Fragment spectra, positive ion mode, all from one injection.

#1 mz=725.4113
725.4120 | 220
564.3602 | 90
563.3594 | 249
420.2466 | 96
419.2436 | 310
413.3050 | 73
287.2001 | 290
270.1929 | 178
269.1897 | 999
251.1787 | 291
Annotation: Composition C38H61O13+; not identified further. (p = 0.99). Retention 4.3 min.
Ranked candidates for C38H60O13 [M+H]+: CC1CCC2(OC1)OC1CC3C4CC=C5CC(O)CC(OC6OCC(O)C(O)C6OC6OC(CO)C(O)C(O)C6O)C5(C)C4CCC3(C)C1C2C 0.11; none of these 0.89
Peak formulas, by exact mass: m/z 251.1787 C19H23+; m/z 269.1897 C19H25O+; m/z 287.2001 C19H27O2+; m/z 413.3050 C27H41O3+; m/z 419.2436 C24H35O6+; m/z 563.3594 C32H51O8+; m/z 725.4120 precursor

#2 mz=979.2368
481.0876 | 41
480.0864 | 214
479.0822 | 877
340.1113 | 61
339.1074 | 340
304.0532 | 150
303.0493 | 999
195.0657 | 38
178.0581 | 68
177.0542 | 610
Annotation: Composition C43H47O26+; not identified further. (p = 1.00). Retention 3.9 min.
Peak formulas, by exact mass: m/z 177.0542 C10H9O3+; m/z 303.0493 C15H11O7+; m/z 339.1074 C16H19O8+

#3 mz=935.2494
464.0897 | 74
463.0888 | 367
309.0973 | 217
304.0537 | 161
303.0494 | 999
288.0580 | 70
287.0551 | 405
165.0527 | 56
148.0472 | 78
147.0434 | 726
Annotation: Composition C42H47O24+; not identified further. (p = 0.98). Retention 4.0 min.
Peak formulas, by exact mass: m/z 147.0434 C9H7O2+; m/z 287.0551 C15H11O6+; m/z 303.0494 C15H11O7+; m/z 309.0973 C15H17O7+; m/z 463.0888 C21H19O12+

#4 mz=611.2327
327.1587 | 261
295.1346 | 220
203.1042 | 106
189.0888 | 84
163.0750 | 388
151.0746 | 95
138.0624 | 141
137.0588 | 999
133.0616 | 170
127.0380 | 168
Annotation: C29H39O14+; most likely C29H38O14 as [M+H]+. No structure assigned. Class: Lignan glycosides. (p = 0.93). Retention 4.1 min.
Ranked candidates for C29H38O14 [M+H]+: COc1cc(CC(CO)C(COC2OC(COC(=O)CC(=O)O)C(O)C(O)C2O)Cc2ccc(O)c(OC)c2)ccc1O (in silico) 0.18; none of these 0.82
Peak formulas, by exact mass: m/z 127.0380 C6H7O3+; m/z 137.0588 C8H9O2+; m/z 151.0746 C9H11O2+; m/z 163.0750 C10H11O2+; m/z 327.1587 C20H23O4+

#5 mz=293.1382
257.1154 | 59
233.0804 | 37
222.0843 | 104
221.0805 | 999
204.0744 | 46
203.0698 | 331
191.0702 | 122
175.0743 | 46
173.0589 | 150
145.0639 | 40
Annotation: Composition C16H21O5+; not identified further. (p = 1.00). Retention 4.6 min.
Ranked candidates for C16H20O5 [M+H]+: Coriandrone B, COc1cc2c(c3c1CC(O)C(C)(C)O3)C(=O)OC(C)C2 0.15; C=C(C)C(O)Cc1c(OC)cc2c(c1O)C(=O)OC(C)C2 0.07; COc1cc2c(c(O)c1CC1OC1(C)C)C(=O)OC(C)C2 (in silico) 0.05; Coriandrone A, COc1cc2c(c3c1CC(C(C)(C)O)O3)C(=O)OC(C)C2 0.05; none of these 0.68
Peak formulas, by exact mass: m/z 173.0589 C11H9O2+; m/z 175.0743 C11H11O2+; m/z 191.0702 C11H11O3+; m/z 203.0698 C12H11O3+; m/z 221.0805 C12H13O4+; m/z 257.1154 C16H17O3+

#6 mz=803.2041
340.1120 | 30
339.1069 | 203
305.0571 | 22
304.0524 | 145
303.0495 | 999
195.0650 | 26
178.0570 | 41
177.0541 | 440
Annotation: Composition C37H39O20+; not identified further. (p = 0.99). Retention 4.5 min.
Peak formulas, by exact mass: m/z 177.0541 C10H9O3+; m/z 303.0495 C15H11O7+; m/z 339.1069 C16H19O8+

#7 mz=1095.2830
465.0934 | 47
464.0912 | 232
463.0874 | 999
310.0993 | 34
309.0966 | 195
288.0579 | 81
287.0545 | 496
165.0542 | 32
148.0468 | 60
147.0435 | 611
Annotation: Composition C48H55O29+; not identified further. (p = 0.97). Retention 3.6 min.
Peak formulas, by exact mass: m/z 147.0435 C9H7O2+; m/z 287.0545 C15H11O6+; m/z 309.0966 C15H17O7+; m/z 463.0874 C21H19O12+

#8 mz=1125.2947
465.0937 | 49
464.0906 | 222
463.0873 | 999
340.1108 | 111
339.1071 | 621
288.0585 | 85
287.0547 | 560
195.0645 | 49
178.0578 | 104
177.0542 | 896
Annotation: Composition C49H57O30+; not identified further. Class: Flavonoids. (p = 0.94). Retention 3.6 min.
Peak formulas, by exact mass: m/z 177.0542 C10H9O3+; m/z 195.0645 C10H11O4+; m/z 287.0547 C15H11O6+; m/z 339.1071 C16H19O8+; m/z 463.0873 C21H19O12+

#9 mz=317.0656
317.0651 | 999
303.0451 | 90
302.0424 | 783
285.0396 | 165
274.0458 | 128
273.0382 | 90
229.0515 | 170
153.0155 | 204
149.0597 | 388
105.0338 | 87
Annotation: Formula C16H12O7, ion [M+H]+. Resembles Isorhamnetin (Oc1cc(O)cc2oc(-c3ccc(O)c(OC)c3)c(O)c(=O)c12) but not peak for peak; possibly an isomer. The isomer Tamarixetin (COc1ccc(-c2oc3cc(O)cc(O)c3c(=O)c2O)cc1O) fits about as well. Retention 3.7 min.
Peak formulas, by exact mass: m/z 273.0382 C14H9O6+; m/z 274.0458 C14H10O6+•; m/z 285.0396 C15H9O6+; m/z 302.0424 C15H10O7+•; m/z 317.0651 precursor

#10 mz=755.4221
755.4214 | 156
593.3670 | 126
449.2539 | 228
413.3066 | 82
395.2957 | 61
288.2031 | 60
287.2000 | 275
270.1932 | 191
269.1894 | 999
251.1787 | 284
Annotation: Composition C39H63O14+; not identified further. (p = 0.99). Retention 4.2 min.
Peak formulas, by exact mass: m/z 251.1787 C19H23+; m/z 269.1894 C19H25O+; m/z 287.2000 C19H27O2+; m/z 395.2957 C27H39O2+; m/z 413.3066 C27H41O3+; m/z 449.2539 C25H37O7+; m/z 593.3670 C33H53O9+; m/z 755.4214 precursor

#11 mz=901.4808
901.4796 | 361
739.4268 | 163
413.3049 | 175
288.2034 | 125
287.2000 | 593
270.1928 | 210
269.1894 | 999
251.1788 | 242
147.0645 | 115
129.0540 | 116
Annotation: Composition C45H73O18+; not identified further. (p = 0.97). Retention 4.1 min.
Ranked candidates: CC(CCC1(O)OC2CC3C4CC=C5CC(O)CC(OC6OC(CO)C(O)C(O)C6O)C5(C)C4CCC3(C)C2C1C)COC1OC(CO)C(O)C(O)C1OC1OC(C)C(O)C(O)C1O as [M+H-H2O]+ 0.15; CC(CCC1(O)OC2CC3C4CC=C5CC(O)CC(OC6OC(CO)C(O)C(O)C6OC6OC(C)C(O)C(O)C6O)C5(C)C4CCC3(C)C2C1C)COC1OC(CO)C(O)C(O)C1O as [M+H-H2O]+ 0.09; CC(CCC1(O)OC2CC3C4=CC=C5CC(OC6OC(CO)C(O)C(O)C6OC6OC(C)C(O)C(O)C6O)CCC5(C)C4CCC3(C)C2C1C)COC1OC(CO)C(O)C(O)C1O as [M+H]+ 0.08; CC1CCC2(OC1)OC1CC3C4CC=C5CC(OC6OC(CO)C(O)C(OC7OC(CO)C(O)C(O)C7O)C6OC6OC(C)C(O)C(O)C6O)CC(O)C5(C)C4CCC3(C)C1C2C as [M+H]+ 0.04; CC(CCC1(O)OC2CC3C4CC=C5CC(OC6OC(CO)C(O)C(O)C6OC6OC(C)C(O)C(O)C6O)CC(O)C5(C)C4CCC3(C)C2C1C)COC1OC(CO)C(O)C(O)C1O as [M+H-H2O]+ (in silico) 0.03; none of these 0.61
Peak formulas, by exact mass: m/z 129.0540 C6H9O3+; m/z 147.0645 C6H11O4+; m/z 251.1788 C19H23+; m/z 269.1894 C19H25O+; m/z 287.2000 C19H27O2+; m/z 413.3049 C27H41O3+; m/z 739.4268 C39H63O13+; m/z 901.4796 precursor

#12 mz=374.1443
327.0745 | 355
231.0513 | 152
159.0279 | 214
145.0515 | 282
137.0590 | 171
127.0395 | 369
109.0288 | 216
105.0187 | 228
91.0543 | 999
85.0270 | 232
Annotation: Composition C16H24NO9+; not identified further. (p = 1.00). Retention 3.6 min.
Peak formulas, by exact mass: m/z 91.0543 C7H7+; m/z 105.0187 C3H5O4+; m/z 109.0288 C6H5O2+; m/z 127.0395 C6H7O3+; m/z 137.0590 C8H9O2+; m/z 159.0279 C6H7O5+

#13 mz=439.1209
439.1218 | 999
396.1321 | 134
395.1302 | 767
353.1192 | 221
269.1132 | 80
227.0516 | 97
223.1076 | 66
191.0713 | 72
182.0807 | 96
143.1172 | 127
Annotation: C18H24NaO11+; most likely C18H24O11 as [M+Na]+. No structure assigned. (p = 0.91). Retention 3.2 min.
Peak formulas, by exact mass: m/z 223.1076 C14H16NaO+; m/z 227.0516 C8H12NaO6+; m/z 269.1132 C15H18NaO3+; m/z 353.1192 C15H22NaO8+; m/z 395.1302 C17H24NaO9+; m/z 439.1218 precursor

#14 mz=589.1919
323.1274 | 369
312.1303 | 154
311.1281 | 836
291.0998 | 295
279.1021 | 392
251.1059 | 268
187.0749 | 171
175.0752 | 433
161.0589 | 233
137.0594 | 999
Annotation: Composition C29H33O13+; not identified further. (p = 0.99). Retention 3.8 min.
Peak formulas, by exact mass: m/z 137.0594 C8H9O2+; m/z 161.0589 C10H9O2+; m/z 175.0752 C11H11O2+; m/z 187.0749 C12H11O2+; m/z 251.1059 C17H15O2+; m/z 279.1021 C18H15O3+; m/z 291.0998 C19H15O3+; m/z 311.1281 C19H19O4+; m/z 323.1274 C20H19O4+

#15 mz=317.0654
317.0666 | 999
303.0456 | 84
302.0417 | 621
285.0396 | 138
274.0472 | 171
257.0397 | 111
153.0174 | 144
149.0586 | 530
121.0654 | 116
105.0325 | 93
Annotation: Level 3: C16H12O7 | [M+H]+ | Isorhamnetin or isomer | COc1cc(-c2oc3cc(O)cc(O)c3c(=O)c2O)ccc1O Could also be Tamarixetin (COc1ccc(-c2oc3cc(O)cc(O)c3c(=O)c2O)cc1O). Retention 4.1 min.
Peak formulas, by exact mass: m/z 153.0174 C7H5O4+; m/z 274.0472 C14H10O6+•; m/z 285.0396 C15H9O6+; m/z 302.0417 C15H10O7+•; m/z 317.0666 precursor

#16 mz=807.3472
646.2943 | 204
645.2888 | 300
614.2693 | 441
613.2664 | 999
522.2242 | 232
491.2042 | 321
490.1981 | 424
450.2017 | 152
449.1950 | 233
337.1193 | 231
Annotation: C41H51N4O13+; most likely C41H50N4O13 as [M+H]+. No structure assigned. (p = 0.94). Retention 4.8 min.
Ranked candidates for C41H50N4O13 [M+H]+: C=CC1=C(C)C(Cc2[nH]c(C3c4[nH]c(Cc5[nH]c(C=O)c(C)c5CCOC5OC(CO)C(O)C(O)C5O)c(C)c4C(=O)C3C(=O)OC)c(CCC(=O)O)c2C)NC1=O 0.50; none of these 0.50
Peak formulas, by exact mass: m/z 450.2017 C25H28N3O5+; m/z 646.2943 C32H44N3O11+

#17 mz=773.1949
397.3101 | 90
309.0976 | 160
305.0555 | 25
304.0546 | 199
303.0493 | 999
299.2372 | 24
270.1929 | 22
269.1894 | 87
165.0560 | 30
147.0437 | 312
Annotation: Composition C36H37O19+; not identified further. (p = 0.99). Retention 4.5 min.
Peak formulas, by exact mass: m/z 147.0437 C9H7O2+; m/z 269.1894 C19H25O+; m/z 303.0493 C15H11O7+; m/z 309.0976 C15H17O7+

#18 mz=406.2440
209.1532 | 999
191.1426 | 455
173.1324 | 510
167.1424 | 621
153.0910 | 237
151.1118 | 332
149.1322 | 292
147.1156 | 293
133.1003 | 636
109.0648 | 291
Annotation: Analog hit: a known compound | CC(O)C=CC1C(C)C(OC2OC(CO)C(O)C(O)C2O)C(O)CC1(C)C | [M+NH4]+ | delta -2.0157 | -H2. Ion C19H36NO8+, neutral C19H32O8. The link is tentative. Retention 3.3 min.
Peak formulas, by exact mass: m/z 109.0648 C7H9O+; m/z 133.1003 C10H13+; m/z 147.1156 C11H15+; m/z 149.1322 C11H17+; m/z 151.1118 C10H15O+; m/z 167.1424 C11H19O+; m/z 173.1324 C13H17+; m/z 191.1426 C13H19O+; m/z 209.1532 C13H21O2+

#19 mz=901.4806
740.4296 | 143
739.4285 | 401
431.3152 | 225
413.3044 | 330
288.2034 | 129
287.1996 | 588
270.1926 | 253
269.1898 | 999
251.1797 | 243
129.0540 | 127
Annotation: Composition C45H73O18+; not identified further. (p = 0.97). Retention 4.7 min.
Ranked candidates: CC(CCC1(O)OC2CC3C4CC=C5CC(O)CC(OC6OC(CO)C(O)C(O)C6O)C5(C)C4CCC3(C)C2C1C)COC1OC(CO)C(O)C(O)C1OC1OC(C)C(O)C(O)C1O as [M+H-H2O]+ 0.15; CC(CCC1(O)OC2CC3C4CC=C5CC(O)CC(OC6OC(CO)C(O)C(O)C6OC6OC(C)C(O)C(O)C6O)C5(C)C4CCC3(C)C2C1C)COC1OC(CO)C(O)C(O)C1O as [M+H-H2O]+ 0.09; CC(CCC1(O)OC2CC3C4=CC=C5CC(OC6OC(CO)C(O)C(O)C6OC6OC(C)C(O)C(O)C6O)CCC5(C)C4CCC3(C)C2C1C)COC1OC(CO)C(O)C(O)C1O as [M+H]+ 0.08; CC1CCC2(OC1)OC1CC3C4CC=C5CC(OC6OC(CO)C(O)C(OC7OC(CO)C(O)C(O)C7O)C6OC6OC(C)C(O)C(O)C6O)CC(O)C5(C)C4CCC3(C)C1C2C as [M+H]+ 0.04; CC(CCC1(O)OC2CC3C4CC=C5CC(OC6OC(CO)C(O)C(O)C6OC6OC(C)C(O)C(O)C6O)CC(O)C5(C)C4CCC3(C)C2C1C)COC1OC(CO)C(O)C(O)C1O as [M+H-H2O]+ (in silico) 0.03; none of these 0.61
Peak formulas, by exact mass: m/z 129.0540 C6H9O3+; m/z 251.1797 C19H23+; m/z 269.1898 C19H25O+; m/z 287.1996 C19H27O2+; m/z 413.3044 C27H41O3+; m/z 431.3152 C27H43O4+

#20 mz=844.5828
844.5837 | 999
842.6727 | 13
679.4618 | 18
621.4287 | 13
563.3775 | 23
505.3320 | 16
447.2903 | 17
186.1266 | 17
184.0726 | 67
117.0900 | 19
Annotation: Composition C47H84NNaO8P+; not identified further. This ion alone may not settle the call. (p = 0.97). Retention 10.5 min.
Peak formulas, by exact mass: m/z 117.0900 C6H13O2+; m/z 186.1266 C13H16N+; m/z 505.3320 C29H48NO4P+•; m/z 679.4618 C37H69NaO7P+; m/z 844.5837 precursor

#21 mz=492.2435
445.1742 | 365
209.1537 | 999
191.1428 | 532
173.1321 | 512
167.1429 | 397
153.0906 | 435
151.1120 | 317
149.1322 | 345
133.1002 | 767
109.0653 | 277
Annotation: C22H38NO11+; most likely C22H34O11 as [M+NH4]+. No structure assigned. (p = 0.91). Retention 3.6 min.
Peak formulas, by exact mass: m/z 109.0653 C7H9O+; m/z 133.1002 C10H13+; m/z 149.1322 C11H17+; m/z 151.1120 C10H15O+; m/z 153.0906 C9H13O2+; m/z 167.1429 C11H19O+; m/z 173.1321 C13H17+; m/z 191.1428 C13H19O+; m/z 209.1537 C13H21O2+

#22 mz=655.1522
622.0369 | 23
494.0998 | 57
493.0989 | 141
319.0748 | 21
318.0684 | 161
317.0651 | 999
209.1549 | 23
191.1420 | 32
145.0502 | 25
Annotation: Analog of Isorhamnetin-3,7-di-O-glucoside (COc1cc(-c2oc3cc(OC4OC(CO)C(O)C(O)C4O)cc(O)c3c(=O)c2OC2OC(CO)C(O)C(O)C2O)ccc1O); mass difference +13.9793, +O -H2. Ion C28H31O18+, neutral C28H30O18. Suggests CH2 oxidized to a carbonyl. Retention 3.4 min.
Peak formulas, by exact mass: m/z 145.0502 C6H9O4+; m/z 317.0651 C16H13O7+; m/z 493.0989 C22H21O13+

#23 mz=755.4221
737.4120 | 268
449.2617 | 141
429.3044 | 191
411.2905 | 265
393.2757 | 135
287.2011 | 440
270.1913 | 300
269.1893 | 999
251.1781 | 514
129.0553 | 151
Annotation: C39H63O14+; most likely C39H62O14 as [M+H]+. No structure assigned. (p = 0.91). Retention 4.7 min.
Peak formulas, by exact mass: m/z 129.0553 C6H9O3+; m/z 251.1781 C19H23+; m/z 269.1893 C19H25O+; m/z 287.2011 C19H27O2+; m/z 393.2757 C27H37O2+; m/z 411.2905 C27H39O3+; m/z 737.4120 C39H61O13+

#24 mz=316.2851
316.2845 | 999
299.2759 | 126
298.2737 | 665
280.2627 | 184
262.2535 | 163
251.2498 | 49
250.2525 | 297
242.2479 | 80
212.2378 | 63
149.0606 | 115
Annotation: C18H38NO3+; most likely C18H37NO3 as [M+H]+. No structure assigned. (p = 0.76). Retention 6.0 min.
Ranked candidates for C18H37NO3 [M+H]+: Prosopine, CC(O)CCCCCCCCCCC1CCC(O)C(CO)N1 0.13; 2-(hydroxymethyl)-5-tridecylpyrrolidine-3,4-diol, CCCCCCCCCCCCCC1NC(CO)C(O)C1O 0.05; none of these 0.82
Peak formulas, by exact mass: m/z 212.2378 C14H30N+; m/z 242.2479 C15H32NO+; m/z 250.2525 C17H32N+; m/z 262.2535 C18H32N+; m/z 280.2627 C18H34NO+; m/z 298.2737 C18H36NO2+; m/z 316.2845 precursor

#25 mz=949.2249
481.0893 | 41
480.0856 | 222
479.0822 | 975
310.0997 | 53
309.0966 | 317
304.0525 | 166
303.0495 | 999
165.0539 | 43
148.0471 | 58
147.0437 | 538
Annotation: Composition C42H45O25+; not identified further. Class: Flavonoids. (p = 0.99). Retention 3.8 min.
Peak formulas, by exact mass: m/z 147.0437 C9H7O2+; m/z 165.0539 C9H9O3+; m/z 303.0495 C15H11O7+; m/z 309.0966 C15H17O7+

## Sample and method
Source given for the study: food metagenome
Mass spectrometer: maXis
Sample metadata: material: food; method: C18 reverse phase, positive ESI, maXis Impact HD
Study: GFOP - Food - Plate1-26;28
